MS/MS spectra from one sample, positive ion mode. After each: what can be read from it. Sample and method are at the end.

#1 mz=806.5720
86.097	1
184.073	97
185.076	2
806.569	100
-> Lipid PC 38:6 (C46H80NO8P, [M+H]+); chains and positions are not fixed. It comes off at 1.7 min.
Fragment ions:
184.073 C5H15NO4P+
806.569 C46H81NO8P+ precursor

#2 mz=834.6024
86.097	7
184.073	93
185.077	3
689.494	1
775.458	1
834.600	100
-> phosphatidylcholine; PC 40:6; C48H84NO8P; [M+H]+. Sum composition; the individual chains are not resolved. It comes off at 1.7 min.
Fragment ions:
86.097 C5H12N+
184.073 C5H15NO4P+
834.600 C48H85NO8P+ precursor

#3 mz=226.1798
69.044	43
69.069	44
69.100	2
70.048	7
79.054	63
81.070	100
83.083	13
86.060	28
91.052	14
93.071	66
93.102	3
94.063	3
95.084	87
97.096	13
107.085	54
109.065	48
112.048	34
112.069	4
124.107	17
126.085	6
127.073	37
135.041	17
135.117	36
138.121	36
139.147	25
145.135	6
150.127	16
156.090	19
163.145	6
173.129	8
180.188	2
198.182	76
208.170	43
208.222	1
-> Composition C13H24NO2+; not identified further. It comes off at 1.6 min.
Fragment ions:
79.054 C6H7+ (loss of C7H17NO2)
81.070 C6H9+ (loss of C7H15NO2)
86.060 C4H8NO+ (loss of C9H16O)
93.071 C7H9+ (loss of C6H15NO2)
107.085 C8H11+ (loss of C5H13NO2)
109.065 C7H9O+ (loss of C6H15NO)
135.117 C10H15+ (loss of C3H9NO2)
139.147 C10H19+ (loss of C3H5NO2)
150.127 C10H16N+ (loss of C3H8O2)
208.170 C13H22NO+ (loss of H2O)

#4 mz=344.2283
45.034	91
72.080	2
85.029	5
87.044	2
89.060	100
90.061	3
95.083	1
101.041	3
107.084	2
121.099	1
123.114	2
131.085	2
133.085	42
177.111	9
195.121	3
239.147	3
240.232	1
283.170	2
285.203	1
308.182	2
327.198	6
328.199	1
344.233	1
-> [M+NH4]+ of C14H30O8: heptaethylene glycol, OCCOCCOCCOCCOCCOCCOCCO. It comes off at 1.9 min.
Chance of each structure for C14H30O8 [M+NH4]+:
0.95 heptaethylene glycol, OCCOCCOCCOCCOCCOCCOCCO
0.05 not listed
Fragment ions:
45.034 C2H5O+
85.029 C4H5O2+
89.060 C4H9O2+ from *CCOCCO
133.085 C6H13O3+ from *CCOCCOCCO

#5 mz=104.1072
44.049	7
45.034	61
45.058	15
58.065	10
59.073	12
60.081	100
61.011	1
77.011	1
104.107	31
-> [M]+ of Choline (C5H14NO); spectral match. C[N+](C)(C)CCO Isomers are not excluded. Belongs to Organic nitrogen compounds > Organonitrogen compounds. It comes off at 2.3 min.
Fragment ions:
44.049 C2H6N+ (loss of C3H8O)
45.034 C2H5O+ (loss of C3H9N)
58.065 C3H8N+ dimethyliminium
60.081 C3H10N+ protonated trimethylamine
104.107 C5H14NO+ precursor

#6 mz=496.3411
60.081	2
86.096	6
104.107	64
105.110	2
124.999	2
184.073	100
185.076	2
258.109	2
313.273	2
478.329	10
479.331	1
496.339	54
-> Level 3: LPC 16:0 | C24H50NO7P | [M+H]+. The spectrum gives chain length, not branching or attachment site. It comes off at 1.6 min.
Fragment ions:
86.096 C5H12N+
104.107 C5H14NO+
184.073 C5H15NO4P+
478.329 C24H49NO6P+ (loss of H2O)
496.339 C24H51NO7P+ precursor

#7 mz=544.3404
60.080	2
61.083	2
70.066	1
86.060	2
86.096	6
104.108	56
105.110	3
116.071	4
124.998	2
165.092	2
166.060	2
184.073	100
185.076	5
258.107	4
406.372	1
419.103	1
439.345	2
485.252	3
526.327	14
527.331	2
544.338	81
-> LPC 20:4, C28H50NO7P, [M+H]+; lysophosphatidylcholine by its class-specific fragments. Double-bond position and branching are not determined. It comes off at 2.4 min.
Fragment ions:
86.096 C5H12N+
104.108 C5H14NO+
184.073 C5H15NO4P+
526.327 C28H49NO6P+ (loss of H2O)
544.338 C28H51NO7P+ precursor

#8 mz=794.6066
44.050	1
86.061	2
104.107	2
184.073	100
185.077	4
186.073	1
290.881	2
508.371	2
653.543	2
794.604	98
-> Level 3: PC O-38:5 | C46H84NO7P | [M+H]+. It comes off at 2.3 min.
Fragment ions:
184.073 C5H15NO4P+
794.604 C46H85NO7P+ precursor

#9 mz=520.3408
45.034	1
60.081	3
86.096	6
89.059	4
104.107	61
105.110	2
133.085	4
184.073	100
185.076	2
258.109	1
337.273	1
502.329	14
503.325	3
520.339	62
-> [M+H]+ of LPC 18:2, C26H50NO7P (rule-based lipid annotation). It comes off at 1.8 min.
Fragment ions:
86.096 C5H12N+
104.107 C5H14NO+
184.073 C5H15NO4P+
502.329 C26H49NO6P+ (loss of H2O)
520.339 C26H51NO7P+ precursor

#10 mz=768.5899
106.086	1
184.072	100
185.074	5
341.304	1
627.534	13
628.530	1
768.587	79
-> Level 3: PC O-36:4 | C44H82NO7P | [M+H]+. Sum composition; the individual chains are not resolved. It comes off at 1.8 min.
Fragment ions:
184.072 C5H15NO4P+
627.534 C41H71O4+ (loss of C3H12NO3P)
768.587 C44H83NO7P+ precursor

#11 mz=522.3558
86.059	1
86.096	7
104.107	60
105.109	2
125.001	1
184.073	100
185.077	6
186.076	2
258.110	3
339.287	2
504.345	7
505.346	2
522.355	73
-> Lipid: LPC 18:1 (C26H52NO7P, [M+H]+). The chain is known only by its carbons and double bonds. It comes off at 1.9 min.
Fragment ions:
86.096 C5H12N+
104.107 C5H14NO+
184.073 C5H15NO4P+
504.345 C26H51NO6P+ (loss of H2O)
522.355 C26H53NO7P+ precursor

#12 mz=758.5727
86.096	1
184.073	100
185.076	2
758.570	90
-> C42H81NO8P+; most likely C42H80NO8P as [M+H]+. No structure assigned. Likely class: Glycerophospholipids. It comes off at 1.6 min.
Fragment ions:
184.073 C5H15NO4P+
758.570 C42H81NO8P+ precursor

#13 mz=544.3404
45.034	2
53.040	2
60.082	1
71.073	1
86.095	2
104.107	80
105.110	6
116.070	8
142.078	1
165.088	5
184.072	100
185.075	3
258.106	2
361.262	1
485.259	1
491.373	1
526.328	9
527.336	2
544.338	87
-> Level 3: LPC 20:4 | C28H50NO7P | [M+H]+. Double-bond position and branching are not determined. It comes off at 1.7 min.
Fragment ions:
104.107 C5H14NO+
116.070 C5H10NO2+
184.072 C5H15NO4P+
526.328 C28H49NO6P+ (loss of H2O)
544.338 C28H51NO7P+ precursor

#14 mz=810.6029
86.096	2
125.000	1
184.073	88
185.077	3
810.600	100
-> Lipid PC 38:4 (C46H84NO8P, [M+H]+); chains and positions are not fixed. It comes off at 1.7 min.
Fragment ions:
184.073 C5H15NO4P+
810.600 C46H85NO8P+ precursor

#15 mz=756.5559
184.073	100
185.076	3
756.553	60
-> C42H79NO8P+; most likely C42H78NO8P as [M+H]+. No structure assigned. It comes off at 1.7 min.
Fragment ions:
184.073 C5H15NO4P+
756.553 C42H79NO8P+ precursor

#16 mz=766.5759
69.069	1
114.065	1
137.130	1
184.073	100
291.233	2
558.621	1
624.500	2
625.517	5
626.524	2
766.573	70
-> Level 3: PC O-36:5 | C44H80NO7P | [M+H]+. Sum composition; the individual chains are not resolved. It comes off at 2.4 min.
Fragment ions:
184.073 C5H15NO4P+
766.573 C44H81NO7P+ precursor

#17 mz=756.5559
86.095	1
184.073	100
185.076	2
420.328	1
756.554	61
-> C42H79NO8P+; most likely C42H78NO8P as [M+H]+. No structure assigned. Likely class: Glycerophospholipids. It comes off at 2.1 min.
Fragment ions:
184.073 C5H15NO4P+
756.554 C42H79NO8P+ precursor

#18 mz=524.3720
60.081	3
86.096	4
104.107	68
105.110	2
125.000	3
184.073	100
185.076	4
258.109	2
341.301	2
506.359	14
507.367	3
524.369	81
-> [M+H]+ of LPC 18:0, C26H54NO7P (rule-based lipid annotation). The spectrum gives chain length, not branching or attachment site. It comes off at 1.8 min.
Fragment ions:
86.096 C5H12N+
104.107 C5H14NO+
184.073 C5H15NO4P+
506.359 C26H53NO6P+ (loss of H2O)
524.369 C26H55NO7P+ precursor

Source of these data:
Sample origin: Homo sapiens
Mass spectrometer: 6545 Q-TOF LC/MS
This injection: dose: 15 uL injection
Dataset: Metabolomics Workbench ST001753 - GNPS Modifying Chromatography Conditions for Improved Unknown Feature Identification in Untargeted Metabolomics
Keywords: GNPS
Repository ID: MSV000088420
